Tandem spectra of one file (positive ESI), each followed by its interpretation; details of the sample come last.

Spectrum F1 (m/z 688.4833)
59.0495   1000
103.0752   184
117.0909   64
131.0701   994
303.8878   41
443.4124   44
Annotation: Likely formula C33H66O13 ([M+NH4]+, ion C33H70NO13+). Likely class: Organooxygen compounds. (p = 0.96). Eluted at 334 s.
Possible structures for C33H66O13 [M+NH4]+ (probability): 10% CC(O)COC(C)COC(C)COC(C)COC(C)COC(C)COC(C)COC(C)COC(C)COC(C)COC(C)C(=O)O (in silico); 8% CC(O)COC(C)COC(C)COC(C)COC(C)COC(C)COC(C)COC(C)COC(C)COC(C)COCCC(=O)O; 82% none of these
Peaks: 131.0701 = C6H11O3+; 117.0909 = C6H13O2+; 103.0752 = C5H11O2+; 59.0495 = C3H7O+

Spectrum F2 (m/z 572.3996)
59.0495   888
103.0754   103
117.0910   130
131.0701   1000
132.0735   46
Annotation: Likely formula C27H54O11 ([M+NH4]+, ion C27H58NO11+). (p = 0.99). Eluted at 298 s.
Possible structures for C27H54O11 [M+NH4]+ (probability): 10% CC(O)COC(C)COC(C)COC(C)COC(C)COC(C)COC(C)COC(C)COC(C)C(=O)O (in silico); 8% CC(O)COC(C)COC(C)COC(C)C(=O)OC(C)COC(C)COC(C)COC(C)COC(C)CO; 7% CC(O)COC(C)COC(C)COC(C)COC(C)COC(C)COC(C)COC(C)COCCC(=O)O; 75% none of these
Peaks: 131.0701 = C6H11O3+; 117.0910 = C6H13O2+; 103.0754 = C5H11O2+; 59.0495 = C3H7O+

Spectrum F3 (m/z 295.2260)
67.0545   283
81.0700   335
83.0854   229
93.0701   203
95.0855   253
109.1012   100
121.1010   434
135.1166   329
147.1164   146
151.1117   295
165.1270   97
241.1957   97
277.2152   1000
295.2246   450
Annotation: The ion is C18H31O3+. (p = 1.00). Eluted at 373 s.
Peaks: 295.2246 = C18H31O3+ (precursor); 277.2152 = C18H29O2+ (H2O lost); 241.1957 = C18H25+ (3 H2O lost); 165.1270 = C11H17O+ (C7H14O2 lost); 151.1117 = C10H15O+ (C8H16O2 lost); 147.1164 = C11H15+ (C7H16O3 lost); 135.1166 = C10H15+ (C8H16O3 lost); 121.1010 = C9H13+ (C9H18O3 lost); 109.1012 = C8H13+ (C10H18O3 lost); 95.0855 = C7H11+; 93.0701 = C7H9+; 83.0854 = C6H11+; 81.0700 = C6H9+; 67.0545 = C5H7+

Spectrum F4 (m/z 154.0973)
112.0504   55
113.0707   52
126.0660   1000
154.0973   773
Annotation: The ion is C7H12N3O+. (p = 1.00). Eluted at 703 s.
Peaks: 154.0973 = C7H12N3O+ (precursor); 126.0660 = C5H8N3O+ (C2H4 lost); 113.0707 = C5H9N2O+ (C2H3N lost); 112.0504 = C4H6N3O+ (C3H6 lost)

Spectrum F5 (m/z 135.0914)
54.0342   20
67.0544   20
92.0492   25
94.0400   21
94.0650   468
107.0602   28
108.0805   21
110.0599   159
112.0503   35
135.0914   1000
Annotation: The ion is C8H11N2+. (p = 0.99). Eluted at 704 s.
Peaks: 135.0914 = C8H11N2+ (precursor); 108.0805 = C7H10N+ (HCN lost); 107.0602 = C6H7N2+ (C2H4 lost); 94.0650 = C6H8N+ (C2H3N lost); 92.0492 = C6H6N+ (C2H5N lost); 67.0544 = C5H7+ (C3H4N2 lost); 54.0342 = C3H4N+ (C5H7N lost)

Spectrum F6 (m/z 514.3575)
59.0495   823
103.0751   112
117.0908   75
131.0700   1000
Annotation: Likely formula C24H48O10 ([M+NH4]+, ion C24H52NO10+). (p = 0.98). Eluted at 276 s.
Possible structures for C24H48O10 [M+NH4]+ (probability): 16% CC(O)COC(C)COC(C)COC(C)COC(C)COC(C)COC(C)COC(C)C(=O)O (in silico); 8% CC(O)COC(C)COC(C)COC(C)C(=O)OC(C)COC(C)COC(C)COC(C)CO; 4% CC(O)COC(C)COC(C)COC(C)COC(C)COC(C)COC(C)COCCC(=O)O; 72% none of these
Peaks: 131.0700 = C6H11O3+; 117.0908 = C6H13O2+; 103.0751 = C5H11O2+; 59.0495 = C3H7O+

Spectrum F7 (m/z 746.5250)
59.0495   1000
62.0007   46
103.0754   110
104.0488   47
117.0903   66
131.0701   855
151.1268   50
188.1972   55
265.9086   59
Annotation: Likely formula C36H72O14 ([M+NH4]+, ion C36H76NO14+). (p = 0.93). Eluted at 351 s.
Possible structures for C36H72O14 [M+NH4]+ (probability): 16% CC(O)COC(C)COC(C)COC(C)COC(C)COC(C)COC(C)COC(C)COC(C)COC(C)COC(C)COCCC(=O)O; 84% none of these
Peaks: 131.0701 = C6H11O3+; 117.0903 = C6H13O2+; 103.0754 = C5H11O2+; 59.0495 = C3H7O+

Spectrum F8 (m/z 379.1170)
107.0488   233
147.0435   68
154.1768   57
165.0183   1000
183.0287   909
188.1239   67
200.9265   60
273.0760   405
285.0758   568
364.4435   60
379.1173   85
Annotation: The ion is C22H19O6+. (p = 1.00). Eluted at 291 s.
Peaks: 379.1173 = C22H19O6+ (precursor); 285.0758 = C16H13O5+ (C6H6O lost); 273.0760 = C15H13O5+ (C7H6O lost); 183.0287 = C8H7O5+ (C14H12O lost); 165.0183 = C8H5O4+; 147.0435 = C9H7O2+; 107.0488 = C7H7O+

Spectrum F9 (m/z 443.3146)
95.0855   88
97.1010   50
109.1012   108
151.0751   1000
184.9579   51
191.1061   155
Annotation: The ion is C28H43O4+. (p = 1.00). Eluted at 456 s.
Possible structures for C28H42O4 [M+H]+ (probability): 14% CC(=CCCC1(C)CCc2c(C)c(O)cc(C)c2O1)CCC=C(C)CCCC(C)C(=O)O; 13% COc1cc(C)c2c(c1)CCC(C)(CCC=C(C)CCC=C(C)CCCC(C)C(=O)O)O2; 6% CC(=CCCC1(C)CCc2cc(O)c(C)c(C)c2O1)CCC=C(C)CCCC(C)C(=O)O (in silico); 67% none of these
Peaks: 191.1061 = C12H15O2+; 151.0751 = C9H11O2+; 109.1012 = C8H13+; 97.1010 = C7H13+; 95.0855 = C7H11+

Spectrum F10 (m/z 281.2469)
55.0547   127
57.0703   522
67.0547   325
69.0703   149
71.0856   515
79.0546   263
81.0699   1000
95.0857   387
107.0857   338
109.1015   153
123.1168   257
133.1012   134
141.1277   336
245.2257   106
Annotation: The ion is C18H33O2+. (p = 1.00). Eluted at 429 s.
Peaks: 245.2257 = C18H29+ (2 H2O lost); 141.1277 = C9H17O+ (C9H16O lost); 133.1012 = C10H13+ (C8H20O2 lost); 123.1168 = C9H15+ (C9H18O2 lost); 109.1015 = C8H13+ (C10H20O2 lost); 107.0857 = C8H11+ (C10H22O2 lost); 95.0857 = C7H11+ (C11H22O2 lost); 81.0699 = C6H9+; 79.0546 = C6H7+; 71.0856 = C5H11+; 69.0703 = C5H9+; 67.0547 = C5H7+; 57.0703 = C4H9+; 55.0547 = C4H7+

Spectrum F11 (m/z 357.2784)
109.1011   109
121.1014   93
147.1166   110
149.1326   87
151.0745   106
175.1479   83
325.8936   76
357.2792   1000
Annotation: The ion is C24H37O2+. (p = 0.94). Eluted at 391 s.
Possible structures for C24H36O2 [M+H]+ (probability): 16% CC(=CC=CC(C)=CC(=O)O)C=C1CCCC(C(C)C)=C1CCC(C)C; 7% CC(=O)OC1CCC2(C)C(CCC3C2CCC24C=CCCC2CCC34)C1; 4% CCCC1=C(CCC(C)C)C(=CC(C)=CC=CC(C)=CC(=O)O)CCC1; 73% none of these
Peaks: 357.2792 = C24H37O2+ (precursor); 175.1479 = C13H19+ (C11H18O2 lost); 151.0745 = C9H11O2+; 149.1326 = C11H17+; 147.1166 = C11H15+; 121.1014 = C9H13+; 109.1011 = C8H13+

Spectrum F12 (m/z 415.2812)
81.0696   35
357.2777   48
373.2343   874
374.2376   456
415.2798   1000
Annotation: Likely formula C24H40O4 ([M+Na]+, ion C24H40NaO4+). (p = 0.90). Eluted at 305 s.
Peaks: 415.2798 = C24H40NaO4+ (precursor); 373.2343 = C21H34NaO4+ (C3H6 lost); 357.2777 = C24H37O2+ (H3NaO2 lost); 81.0696 = C6H9+

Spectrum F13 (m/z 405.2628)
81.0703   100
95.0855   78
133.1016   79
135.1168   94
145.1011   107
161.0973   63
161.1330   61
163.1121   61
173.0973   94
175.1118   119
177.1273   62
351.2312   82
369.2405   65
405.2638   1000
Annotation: Likely formula C24H36O5 ([M+H]+, ion C24H37O5+). (p = 0.91). Eluted at 314 s.
Peaks: 405.2638 = C24H37O5+ (precursor); 369.2405 = C24H33O3+ (2 H2O lost); 351.2312 = C24H31O2+ (3 H2O lost); 177.1273 = C12H17O+; 175.1118 = C12H15O+; 163.1121 = C11H15O+; 161.1330 = C12H17+; 145.1011 = C11H13+; 135.1168 = C10H15+; 133.1016 = C10H13+; 95.0855 = C7H11+; 81.0703 = C6H9+

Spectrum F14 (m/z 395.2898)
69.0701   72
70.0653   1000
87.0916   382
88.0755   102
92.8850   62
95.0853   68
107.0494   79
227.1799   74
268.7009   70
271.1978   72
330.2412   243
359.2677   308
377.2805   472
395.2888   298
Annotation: Likely formula C22H38N2O4 ([M+H]+, ion C22H39N2O4+). (p = 0.80). Eluted at 271 s.
Peaks: 395.2888 = C22H39N2O4+ (precursor); 377.2805 = C22H37N2O3+ (H2O lost); 359.2677 = C22H35N2O2+ (2 H2O lost); 330.2412 = C21H32NO2+ (CH7NO2 lost); 107.0494 = C7H7O+; 95.0853 = C7H11+; 88.0755 = C4H10NO+; 87.0916 = C4H11N2+; 70.0653 = C4H8N+; 69.0701 = C5H9+

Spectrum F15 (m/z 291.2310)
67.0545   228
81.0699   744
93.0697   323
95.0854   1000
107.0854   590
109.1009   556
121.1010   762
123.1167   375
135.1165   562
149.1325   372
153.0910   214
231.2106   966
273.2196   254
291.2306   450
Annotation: The ion is C19H31O2+. (p = 0.99). Eluted at 293 s.
Possible structures (probability): 24% CC12CCC3C(CCC4CCCCC43C)C1CC(=O)OC2 as [M+H]+; 3% CC1(O)CCC2C(CCC3CCCCC32C)C1CCC(=O)O as [M+H-H2O]+; 73% none of these
Peaks: 291.2306 = C19H31O2+ (precursor); 231.2106 = C17H27+ (C2H4O2 lost); 153.0910 = C9H13O2+ (C10H18 lost); 149.1325 = C11H17+ (C8H14O2 lost); 135.1165 = C10H15+ (C9H16O2 lost); 123.1167 = C9H15+ (C10H16O2 lost); 121.1010 = C9H13+ (C10H18O2 lost); 109.1009 = C8H13+ (C11H18O2 lost); 107.0854 = C8H11+ (C11H20O2 lost); 95.0854 = C7H11+ (C12H20O2 lost); 93.0697 = C7H9+ (C12H22O2 lost); 81.0699 = C6H9+; 67.0545 = C5H7+

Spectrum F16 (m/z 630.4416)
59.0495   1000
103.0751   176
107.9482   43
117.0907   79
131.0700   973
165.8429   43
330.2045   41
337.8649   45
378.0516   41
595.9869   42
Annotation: Likely formula C30H60O12 ([M+NH4]+, ion C30H64NO12+). (p = 0.94). Eluted at 314 s.
Possible structures for C30H60O12 [M+NH4]+ (probability): 11% CC(O)COC(C)COC(C)COC(C)COC(C)COC(C)COC(C)COC(C)COC(C)COC(C)C(=O)O (in silico); 4% CC(O)COC(C)COC(C)COC(C)COC(C)COC(C)COC(C)COC(C)COC(C)COCCC(=O)O; 85% none of these
Peaks: 131.0700 = C6H11O3+; 117.0907 = C6H13O2+; 103.0751 = C5H11O2+; 59.0495 = C3H7O+

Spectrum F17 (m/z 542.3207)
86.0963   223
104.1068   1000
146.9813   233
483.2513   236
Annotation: Likely formula C26H50NO7P ([M+Na]+, ion C26H50NNaO7P+). Likely class: Glycerophospholipids. (p = 0.99). Eluted at 361 s.
Peaks: 146.9813 = C2H5NaO4P+; 104.1068 = C5H14NO+; 86.0963 = C5H12N+

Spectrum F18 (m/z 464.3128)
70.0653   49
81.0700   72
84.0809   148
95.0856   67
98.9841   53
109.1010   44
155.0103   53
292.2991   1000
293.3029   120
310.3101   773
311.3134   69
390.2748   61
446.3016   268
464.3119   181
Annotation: Likely formula C23H46NO6P ([M+H]+, ion C23H47NO6P+). (p = 0.97). Eluted at 392 s.
Possible structures for C23H46NO6P [M+H]+ (probability): 13% CCCCCC=CCC=CCCCCCCCCNCCOP(=O)(O)OCC(O)CO (in silico); 87% none of these
Peaks: 464.3119 = C23H47NO6P+ (precursor); 446.3016 = C23H45NO5P+ (H2O lost); 390.2748 = C20H41NO4P+ (C3H6O2 lost); 310.3101 = C20H40NO+ (C3H7O5P lost); 292.2991 = C20H38N+ (C3H9O6P lost); 155.0103 = C3H8O5P+; 109.1010 = C8H13+; 98.9841 = H4O4P+; 95.0856 = C7H11+; 84.0809 = C5H10N+; 81.0700 = C6H9+; 70.0653 = C4H8N+

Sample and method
Source: Rattus
MS platform: Q Exactive
Preparation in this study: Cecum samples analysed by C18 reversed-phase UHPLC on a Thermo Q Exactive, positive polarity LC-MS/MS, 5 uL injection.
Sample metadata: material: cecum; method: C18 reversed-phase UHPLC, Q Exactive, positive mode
Dataset: SEED - Rat Cecum
Keywords: SEED, CMI, rat, cecum
